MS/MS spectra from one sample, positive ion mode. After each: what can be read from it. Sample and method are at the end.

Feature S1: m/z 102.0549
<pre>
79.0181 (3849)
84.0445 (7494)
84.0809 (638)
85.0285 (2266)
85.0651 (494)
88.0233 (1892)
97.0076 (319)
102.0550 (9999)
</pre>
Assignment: Likely formula C4H7NO2 ([M+H]+, ion C4H8NO2+). Estimated probability 0.99. RT = 0.8 min.
Annotated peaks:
84.0445 = C4H6NO+ (H2O lost)
85.0285 = C4H5O2+ (NH3 lost)
102.0550 = C4H8NO2+ precursor
Chance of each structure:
0.19 .gamma.-Amino-.beta.-hydroxybutyric acid, NCC(O)CC(=O)O as [M+H-H2O]+
0.04 4-aminobut-2-enoic acid, NCC=CC(=O)O as [M+H]+
0.03 3-iminobutanoic acid, CC(=N)CC(=O)O as [M+H]+
0.74 something else

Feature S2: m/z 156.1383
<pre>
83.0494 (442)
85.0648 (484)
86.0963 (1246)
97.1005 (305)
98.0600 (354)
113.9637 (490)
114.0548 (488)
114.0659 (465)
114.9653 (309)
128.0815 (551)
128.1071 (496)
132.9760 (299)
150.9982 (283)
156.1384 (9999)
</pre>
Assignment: Likely formula C9H17NO ([M+H]+, ion C9H18NO+). Estimated probability 0.92. RT = 2.7 min.
Annotated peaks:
83.0494 = C5H7O+ (C4H11N lost)
85.0648 = C5H9O+ (C4H9N lost)
86.0963 = C5H12N+ (C4H6O lost)
97.1005 = C7H13+ (C2H5NO lost)
98.0600 = C5H8NO+ (C4H10 lost)
128.1071 = C7H14NO+ (C2H4 lost)
156.1384 = C9H18NO+ precursor

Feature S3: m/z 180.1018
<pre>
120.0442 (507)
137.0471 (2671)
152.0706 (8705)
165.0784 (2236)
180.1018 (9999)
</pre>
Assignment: Composition C10H14NO2+; not identified further. Estimated probability 1.00. RT = 3.6 min.
Annotated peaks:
120.0442 = C7H6NO+ (C3H8O lost)
137.0471 = C7H7NO2+•
152.0706 = C8H10NO2+ (C2H4 lost)
165.0784 = C9H11NO2+•
180.1018 = C10H14NO2+ precursor

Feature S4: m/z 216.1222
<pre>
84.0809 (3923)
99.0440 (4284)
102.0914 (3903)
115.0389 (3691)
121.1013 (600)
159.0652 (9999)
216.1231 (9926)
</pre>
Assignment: Composition C10H18NO4+; not identified further. Estimated probability 0.99. RT = 2.4 min.
Annotated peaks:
84.0809 = C5H10N+
99.0440 = C5H7O2+
102.0914 = C5H12NO+
115.0389 = C5H7O3+
121.1013 = C9H13+ (CH5NO4 lost)
159.0652 = C7H11O4+ (C3H7N lost)
216.1231 = C10H18NO4+ precursor

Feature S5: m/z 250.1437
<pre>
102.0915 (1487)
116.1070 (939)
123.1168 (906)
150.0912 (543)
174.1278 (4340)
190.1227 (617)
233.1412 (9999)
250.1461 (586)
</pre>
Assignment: Composition C14H20NO3+; not identified further. Estimated probability 0.99. RT = 2.1 min.
Annotated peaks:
102.0915 = C5H12NO+
116.1070 = C6H14NO+
123.1168 = C9H15+
150.0912 = C9H12NO+
174.1278 = C12H16N+ (C2H4O3 lost)
190.1227 = C12H16NO+ (C2H4O2 lost)
233.1412 = C14H19NO2+•
250.1461 = C14H20NO3+ precursor

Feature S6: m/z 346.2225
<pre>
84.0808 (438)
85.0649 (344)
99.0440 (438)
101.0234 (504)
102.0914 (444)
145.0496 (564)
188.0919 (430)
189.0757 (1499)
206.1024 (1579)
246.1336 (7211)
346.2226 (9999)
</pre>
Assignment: Likely formula C17H31NO6 ([M+H]+, ion C17H32NO6+). Estimated probability 0.98. RT = 0.6 min.
Annotated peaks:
84.0808 = C5H10N+
85.0649 = C5H9O+
99.0440 = C5H7O2+
101.0234 = C4H5O3+
102.0914 = C5H12NO+
145.0496 = C6H9O4+
188.0919 = C8H14NO4+
189.0757 = C8H13O5+
206.1024 = C8H16NO5+
246.1336 = C11H20NO5+
346.2226 = C17H32NO6+ precursor
Chance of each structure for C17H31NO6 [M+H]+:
0.16 CC1(C)CC(O)CC(C)(C)N1CCOC(=O)CCC(=O)OCCO (in silico)
0.05 COC(=O)CC(OCCN1C(C)(C)CC(O)CC1(C)C)C(=O)OC
0.79 something else

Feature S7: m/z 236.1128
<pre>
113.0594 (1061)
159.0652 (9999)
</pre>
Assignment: C9H14O6, seen as [M+NH4]+; assigned to triacetin, CC(=O)OCC(COC(C)=O)OC(C)=O. Estimated probability 0.91. RT = 3.4 min.
Annotated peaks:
113.0594 = C6H9O2+
159.0652 = C7H11O4+ (C2H7NO2 lost)
Chance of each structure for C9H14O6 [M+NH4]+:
0.91 triacetin, CC(=O)OCC(COC(C)=O)OC(C)=O
0.09 something else

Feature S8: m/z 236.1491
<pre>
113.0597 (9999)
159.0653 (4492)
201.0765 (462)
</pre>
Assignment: Composition C10H22NO5+; not identified further. Estimated probability 0.91. RT = 2.3 min.
Annotated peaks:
113.0597 = C6H9O2+
159.0653 = C7H11O4+ (C3H11NO lost)

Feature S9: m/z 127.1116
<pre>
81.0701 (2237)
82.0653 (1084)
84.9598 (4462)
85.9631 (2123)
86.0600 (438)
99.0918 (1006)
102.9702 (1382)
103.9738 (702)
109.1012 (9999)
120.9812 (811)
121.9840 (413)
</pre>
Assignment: Composition C8H15O+; not identified further. Estimated probability 0.99. RT = 3.1 min.
Annotated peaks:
81.0701 = C6H9+ (C2H6O lost)
109.1012 = C8H13+ (H2O lost)

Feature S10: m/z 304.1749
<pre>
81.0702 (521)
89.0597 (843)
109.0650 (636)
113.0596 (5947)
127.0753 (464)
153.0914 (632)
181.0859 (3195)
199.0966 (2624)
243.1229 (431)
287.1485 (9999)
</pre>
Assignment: Tentative composition C14H26NO6+. Estimated probability 0.62. RT = 3.3 min.
Annotated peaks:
81.0702 = C6H9+
89.0597 = C4H9O2+
109.0650 = C7H9O+
113.0596 = C6H9O2+
127.0753 = C7H11O2+
153.0914 = C9H13O2+
199.0966 = C10H15O4+
243.1229 = C12H19O5+ (C2H7NO lost)
287.1485 = C14H23O6+ (NH3 lost)

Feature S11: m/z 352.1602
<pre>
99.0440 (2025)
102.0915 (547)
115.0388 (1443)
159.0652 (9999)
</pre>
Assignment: Likely formula C14H22O9 ([M+NH4]+, ion C14H26NO9+). Class: Carboxylic acids and derivatives. Estimated probability 0.99. RT = 2.9 min.
Annotated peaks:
99.0440 = C5H7O2+
115.0388 = C5H7O3+
159.0652 = C7H11O4+
Chance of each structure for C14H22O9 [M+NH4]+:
0.20 COC(=O)CCC(=O)OCCOCCOC(=O)CCC(=O)OC (in silico)
0.07 CC(=O)OC(C)C(=O)OCCOCCOC(=O)C(C)OC(C)=O
0.73 something else

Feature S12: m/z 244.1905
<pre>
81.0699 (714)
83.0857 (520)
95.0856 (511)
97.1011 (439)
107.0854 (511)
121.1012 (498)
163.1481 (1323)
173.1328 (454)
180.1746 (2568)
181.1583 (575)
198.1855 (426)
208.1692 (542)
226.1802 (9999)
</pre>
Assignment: Likely formula C13H25NO3 ([M+H]+, ion C13H26NO3+). Class: Fatty Acyls. Estimated probability 0.99. RT = 3.4 min.
Annotated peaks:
81.0699 = C6H9+
83.0857 = C6H11+
95.0856 = C7H11+
97.1011 = C7H13+
107.0854 = C8H11+
121.1012 = C9H13+
163.1481 = C12H19+ (CH7NO3 lost)
173.1328 = C13H17+ (H9NO3 lost)
180.1746 = C12H22N+ (CH2O2 + H2O lost)
181.1583 = C12H21O+ (CH5NO2 lost)
198.1855 = C12H24NO+ (CH2O2 lost)
208.1692 = C13H22NO+ (2 H2O lost)
226.1802 = C13H24NO2+ (H2O lost)
Chance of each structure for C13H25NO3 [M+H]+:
0.21 13-amino-13-oxotridecanoic acid, NC(=O)CCCCCCCCCCCC(=O)O (in silico)
0.79 something else

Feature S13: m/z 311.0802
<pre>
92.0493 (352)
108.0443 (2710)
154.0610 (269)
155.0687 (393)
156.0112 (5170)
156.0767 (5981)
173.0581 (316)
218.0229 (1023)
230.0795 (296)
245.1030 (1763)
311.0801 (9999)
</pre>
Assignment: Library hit: Sulfadimethoxine; C12H14N4O4S; [M+H]+; COc1cc(NS(=O)(=O)c2ccc(N)cc2)nc(OC)n1. RT = 2.9 min.
Annotated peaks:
92.0493 = C6H6N+ from *c1ccc(N)cc1
108.0443 = C6H6NO+
154.0610 = C6H8N3O2+ from *Nc1cc(OC)nc(OC)n1
156.0112 = C6H6NO2S+ from *S(=O)(=O)c1ccc(N)cc1
156.0767 = C6H10N3O2+ from *Nc1cc(OC)nc(OC)n1
218.0229 = C6H8N3O4S+ from *S(=O)(=O)Nc1cc(OC)nc(OC)n1
245.1030 = C12H13N4O2+ (H2O2S lost)
311.0801 = C12H15N4O4S+ precursor

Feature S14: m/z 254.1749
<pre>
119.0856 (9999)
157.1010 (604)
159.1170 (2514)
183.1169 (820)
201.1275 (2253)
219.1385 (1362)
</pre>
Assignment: Likely formula C14H20O3 ([M+NH4]+, ion C14H24NO3+). Estimated probability 0.96. RT = 3.0 min.
Annotated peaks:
119.0856 = C9H11+
157.1010 = C12H13+ (C2H11NO3 lost)
159.1170 = C12H15+ (C2H9NO3 lost)
183.1169 = C14H15+ (H9NO3 lost)
201.1275 = C14H17O+ (2 H2O + NH3 lost)
219.1385 = C14H19O2+ (H2O + NH3 lost)

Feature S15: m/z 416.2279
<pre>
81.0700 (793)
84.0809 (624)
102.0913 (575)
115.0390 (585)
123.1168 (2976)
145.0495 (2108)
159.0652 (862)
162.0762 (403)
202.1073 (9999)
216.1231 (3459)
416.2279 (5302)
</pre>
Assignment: Likely formula C20H33NO8 ([M+H]+, ion C20H34NO8+). Estimated probability 0.95. RT = 2.1 min.
Annotated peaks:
81.0700 = C6H9+
84.0809 = C5H10N+
102.0913 = C5H12NO+
115.0390 = C5H7O3+
123.1168 = C9H15+
145.0495 = C6H9O4+
159.0652 = C7H11O4+
162.0762 = C6H12NO4+
202.1073 = C9H16NO4+
216.1231 = C10H18NO4+
416.2279 = C20H34NO8+ precursor
Chance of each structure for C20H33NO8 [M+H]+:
0.21 COC(=O)CCC(=O)OC1CC(C)(C)N(CCOC(=O)CCC(=O)O)C(C)(C)C1 (in silico)
0.79 something else

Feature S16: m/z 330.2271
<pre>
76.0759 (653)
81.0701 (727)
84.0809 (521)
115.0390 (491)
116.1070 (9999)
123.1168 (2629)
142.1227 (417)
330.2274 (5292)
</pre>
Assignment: Likely formula C17H31NO5 ([M+H]+, ion C17H32NO5+). Class: Fatty Acyls. Estimated probability 0.97. RT = 2.0 min.
Annotated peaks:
76.0759 = C3H10NO+
81.0701 = C6H9+
84.0809 = C5H10N+
115.0390 = C5H7O3+
116.1070 = C6H14NO+
123.1168 = C9H15+
142.1227 = C8H16NO+
330.2274 = C17H32NO5+ precursor
Chance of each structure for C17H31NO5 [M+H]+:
0.09 COCCN1C(C)(C)CC(OC(=O)CCCC(=O)O)CC1(C)C (in silico)
0.06 COCCN1C(C)(C)CC(OC(=O)CCC(=O)OC)CC1(C)C (in silico)
0.85 something else

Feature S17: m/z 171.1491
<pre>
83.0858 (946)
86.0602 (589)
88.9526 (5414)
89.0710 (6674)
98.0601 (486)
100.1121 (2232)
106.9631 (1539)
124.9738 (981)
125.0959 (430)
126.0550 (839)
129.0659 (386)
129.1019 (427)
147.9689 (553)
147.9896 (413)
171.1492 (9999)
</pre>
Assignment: Likely formula C9H18N2O ([M+H]+, ion C9H19N2O+). Estimated probability 0.94. RT = 2.8 min.
Annotated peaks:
83.0858 = C6H11+ (C3H8N2O lost)
86.0602 = C4H8NO+ (C5H11N lost)
89.0710 = C3H9N2O+ (C6H10 lost)
98.0601 = C5H8NO+ (C4H11N lost)
100.1121 = C6H14N+ (C3H5NO lost)
125.0959 = C8H13O+ (CH6N2 lost)
129.1019 = C6H13N2O+ (C3H6 lost)
171.1492 = C9H19N2O+ precursor
Chance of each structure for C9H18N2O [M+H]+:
0.14 2-amino-N-cyclohexylpropanamide, CC(N)C(=O)NC1CCCCC1
0.06 1-Cyclohexyl-3-ethylurea, CCNC(=O)NC1CCCCC1
0.80 something else

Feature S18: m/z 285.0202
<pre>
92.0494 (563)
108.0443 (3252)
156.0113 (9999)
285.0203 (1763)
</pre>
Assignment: [M+H]+, C10H9ClN4O2S, Nc1ccc(S(=O)(=O)Nc2ccc(Cl)nn2)cc1, Sulfachloropyridazine [level 2]. Compound class: Benzene and substituted derivatives. RT = 2.3 min.
Annotated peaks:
92.0494 = C6H6N+ from *c1ccc(N)cc1
108.0443 = C6H6NO+
156.0113 = C6H6NO2S+ from *S(=O)(=O)c1ccc(N)cc1
285.0203 = C10H10ClN4O2S+ precursor

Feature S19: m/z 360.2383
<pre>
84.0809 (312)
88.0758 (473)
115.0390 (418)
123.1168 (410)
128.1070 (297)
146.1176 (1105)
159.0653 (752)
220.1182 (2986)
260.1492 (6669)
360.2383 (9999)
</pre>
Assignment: Likely formula C18H33NO6 ([M+H]+, ion C18H34NO6+). Estimated probability 0.97. RT = 1.9 min.
Annotated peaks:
84.0809 = C5H10N+
88.0758 = C4H10NO+
115.0390 = C5H7O3+
123.1168 = C9H15+
128.1070 = C7H14NO+
146.1176 = C7H16NO2+
159.0653 = C7H11O4+
220.1182 = C9H18NO5+
260.1492 = C12H22NO5+
360.2383 = C18H34NO6+ precursor
Chance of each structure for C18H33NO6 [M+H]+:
0.13 COC(=O)CCC(=O)OCCOCCN1C(C)(C)CC(O)CC1(C)C (in silico)
0.07 COC(=O)CCC(=O)OC1CC(C)(C)N(OCC(C)(C)O)C(C)(C)C1
0.80 something else

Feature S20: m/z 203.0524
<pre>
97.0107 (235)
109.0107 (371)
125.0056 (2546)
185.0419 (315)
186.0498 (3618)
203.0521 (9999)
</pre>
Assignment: Putatively Diphenylsulfoxide (C12H10OS, [M+H]+): O=S(c1ccccc1)c1ccccc1. Class: Benzenoids / Benzene and substituted derivatives. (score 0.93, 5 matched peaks). RT = 3.3 min.
Annotated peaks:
97.0107 = C5H5S+
109.0107 = C6H5S+ (C6H6O lost)
125.0056 = C6H5OS+ from *S(=O)c1ccccc1
185.0419 = C12H9S+ (H2O lost)
186.0498 = C12H10S+•
203.0521 = C12H11OS+ precursor

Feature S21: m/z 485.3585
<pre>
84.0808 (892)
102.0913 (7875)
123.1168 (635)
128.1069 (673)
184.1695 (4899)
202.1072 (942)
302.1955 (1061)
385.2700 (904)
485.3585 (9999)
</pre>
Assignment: Likely formula C26H48N2O6 ([M+H]+, ion C26H49N2O6+). Class: Piperidines. Estimated probability 0.98. RT = 1.0 min.
Annotated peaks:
84.0808 = C5H10N+
102.0913 = C5H12NO+
123.1168 = C9H15+
128.1069 = C7H14NO+
184.1695 = C11H22NO+
202.1072 = C9H16NO4+
302.1955 = C15H28NO5+
385.2700 = C20H37N2O5+
485.3585 = C26H49N2O6+ precursor
Chance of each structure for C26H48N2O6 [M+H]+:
0.49 CC1(C)CC(OC(=O)CCC(=O)OC2CC(C)(C)N(CCO)C(C)(C)C2)CC(C)(C)N1CCO
0.05 CCON1C(C)(C)CC(OC(=O)CCC(=O)OC2CC(C)(C)N(OCC)C(C)(C)C2)CC1(C)C
0.46 something else

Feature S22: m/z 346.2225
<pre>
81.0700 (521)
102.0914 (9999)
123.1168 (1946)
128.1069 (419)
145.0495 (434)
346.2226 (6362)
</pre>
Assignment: Likely formula C17H31NO6 ([M+H]+, ion C17H32NO6+). Estimated probability 0.99. RT = 1.0 min.
Annotated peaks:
81.0700 = C6H9+
102.0914 = C5H12NO+
123.1168 = C9H15+
128.1069 = C7H14NO+
145.0495 = C6H9O4+
346.2226 = C17H32NO6+ precursor
Chance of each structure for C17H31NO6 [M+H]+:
0.16 CC1(C)CC(OC(=O)CCC(=O)OCCO)CC(C)(C)N1CCO (in silico)
0.05 CC1(C)CC(OCCOC(=O)CCC(=O)O)CC(C)(C)N1CCO (in silico)
0.79 something else

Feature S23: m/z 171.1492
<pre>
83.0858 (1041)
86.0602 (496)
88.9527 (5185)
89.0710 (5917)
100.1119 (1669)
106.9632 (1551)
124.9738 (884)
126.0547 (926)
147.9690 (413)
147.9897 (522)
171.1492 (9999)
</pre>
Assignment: Likely formula C9H18N2O ([M+H]+, ion C9H19N2O+). Estimated probability 0.95. RT = 3.7 min.
Annotated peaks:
83.0858 = C6H11+ (C3H8N2O lost)
86.0602 = C4H8NO+ (C5H11N lost)
89.0710 = C3H9N2O+ (C6H10 lost)
100.1119 = C6H14N+ (C3H5NO lost)
171.1492 = C9H19N2O+ precursor
Chance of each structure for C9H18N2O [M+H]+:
0.14 2-amino-N-cyclohexylpropanamide, CC(N)C(=O)NC1CCCCC1
0.06 1-Cyclohexyl-3-ethylurea, CCNC(=O)NC1CCCCC1
0.80 something else

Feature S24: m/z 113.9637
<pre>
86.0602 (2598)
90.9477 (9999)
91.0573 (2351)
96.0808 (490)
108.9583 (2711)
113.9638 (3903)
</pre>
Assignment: Unknown. RT = 1.4 min

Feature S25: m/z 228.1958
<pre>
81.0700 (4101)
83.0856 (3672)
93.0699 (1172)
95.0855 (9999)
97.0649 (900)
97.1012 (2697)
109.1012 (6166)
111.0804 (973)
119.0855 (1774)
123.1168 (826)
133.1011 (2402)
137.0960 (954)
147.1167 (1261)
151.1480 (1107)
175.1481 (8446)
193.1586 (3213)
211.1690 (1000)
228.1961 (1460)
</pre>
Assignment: Composition C13H26NO2+; not identified further. Class: Fatty Acyls. Estimated probability 1.00. RT = 3.7 min.
Annotated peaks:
81.0700 = C6H9+
83.0856 = C6H11+
93.0699 = C7H9+
95.0855 = C7H11+
97.0649 = C6H9O+
97.1012 = C7H13+
109.1012 = C8H13+
111.0804 = C7H11O+
119.0855 = C9H11+
123.1168 = C9H15+
133.1011 = C10H13+ (C3H13NO2 lost)
147.1167 = C11H15+ (C2H11NO2 lost)
151.1480 = C11H19+ (C2H7NO2 lost)
175.1481 = C13H19+ (2 H2O + NH3 lost)
193.1586 = C13H21O+ (H2O + NH3 lost)
211.1690 = C13H23O2+ (NH3 lost)
228.1961 = C13H26NO2+ precursor

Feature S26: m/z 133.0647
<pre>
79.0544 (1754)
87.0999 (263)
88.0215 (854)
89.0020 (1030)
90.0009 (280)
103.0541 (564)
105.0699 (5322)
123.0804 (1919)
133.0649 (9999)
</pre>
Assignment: Composition C9H9O+; not identified further. Class: Benzene and substituted derivatives. Estimated probability 1.00. RT = 4.1 min.
Annotated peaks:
79.0544 = C6H7+ (C3H2O lost)
103.0541 = C8H7+ (CH2O lost)
105.0699 = C8H9+ (CO lost)
133.0649 = C9H9O+ precursor

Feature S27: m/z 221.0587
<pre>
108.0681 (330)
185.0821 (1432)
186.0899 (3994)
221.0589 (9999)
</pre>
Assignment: Likely formula C10H9ClN4 ([M+H]+, ion C10H10ClN4+). Estimated probability 0.98. RT = 2.3 min.
Annotated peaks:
185.0821 = C10H9N4+ (HCl lost)
186.0899 = C10H10N4+•
221.0589 = C10H10ClN4+ precursor
Chance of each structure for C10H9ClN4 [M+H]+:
0.23 4-N-(6-chloropyridazin-3-yl)benzene-1,4-diamine, Nc1ccc(Nc2ccc(Cl)nn2)cc1
0.04 4-N-(5-chloropyrimidin-2-yl)benzene-1,4-diamine, Nc1ccc(Nc2ncc(Cl)cn2)cc1
0.03 Nc1ccc(Nc2nccc(Cl)n2)cc1 (in silico)
0.70 something else

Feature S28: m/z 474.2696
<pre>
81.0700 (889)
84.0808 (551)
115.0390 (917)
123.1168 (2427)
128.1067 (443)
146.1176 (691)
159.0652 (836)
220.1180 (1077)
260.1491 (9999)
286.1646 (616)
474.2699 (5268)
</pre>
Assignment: Likely formula C23H39NO9 ([M+H]+, ion C23H40NO9+). Class: Carboxylic acids and derivatives. Estimated probability 0.94. RT = 2.7 min.
Annotated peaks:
81.0700 = C6H9+
84.0808 = C5H10N+
115.0390 = C5H7O3+
123.1168 = C9H15+
128.1067 = C7H14NO+
146.1176 = C7H16NO2+
159.0652 = C7H11O4+
220.1180 = C9H18NO5+
260.1491 = C12H22NO5+
286.1646 = C14H24NO5+
474.2699 = C23H40NO9+ precursor
Chance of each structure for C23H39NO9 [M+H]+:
0.22 COC(=O)CCC(=O)OCCOCCN1C(C)(C)CC(OC(=O)CCC(=O)OC)CC1(C)C (in silico)
0.78 something else

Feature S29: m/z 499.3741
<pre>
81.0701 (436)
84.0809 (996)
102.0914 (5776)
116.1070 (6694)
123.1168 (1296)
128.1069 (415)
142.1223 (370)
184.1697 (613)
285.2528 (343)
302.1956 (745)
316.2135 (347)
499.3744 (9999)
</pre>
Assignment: Likely formula C27H50N2O6 ([M+H]+, ion C27H51N2O6+). Estimated probability 0.97. RT = 1.8 min.
Annotated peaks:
81.0701 = C6H9+
84.0809 = C5H10N+
102.0914 = C5H12NO+
116.1070 = C6H14NO+
123.1168 = C9H15+
128.1069 = C7H14NO+
142.1223 = C8H16NO+
184.1697 = C11H22NO+
285.2528 = C16H33N2O2+
302.1956 = C15H28NO5+
316.2135 = C16H30NO5+
499.3744 = C27H51N2O6+ precursor

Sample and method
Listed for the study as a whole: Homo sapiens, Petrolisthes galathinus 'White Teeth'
Acquired on: Q Exactive
Extract: methanol-water (1:1)
Method: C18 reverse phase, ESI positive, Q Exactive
Project: phase2 1000 teeth
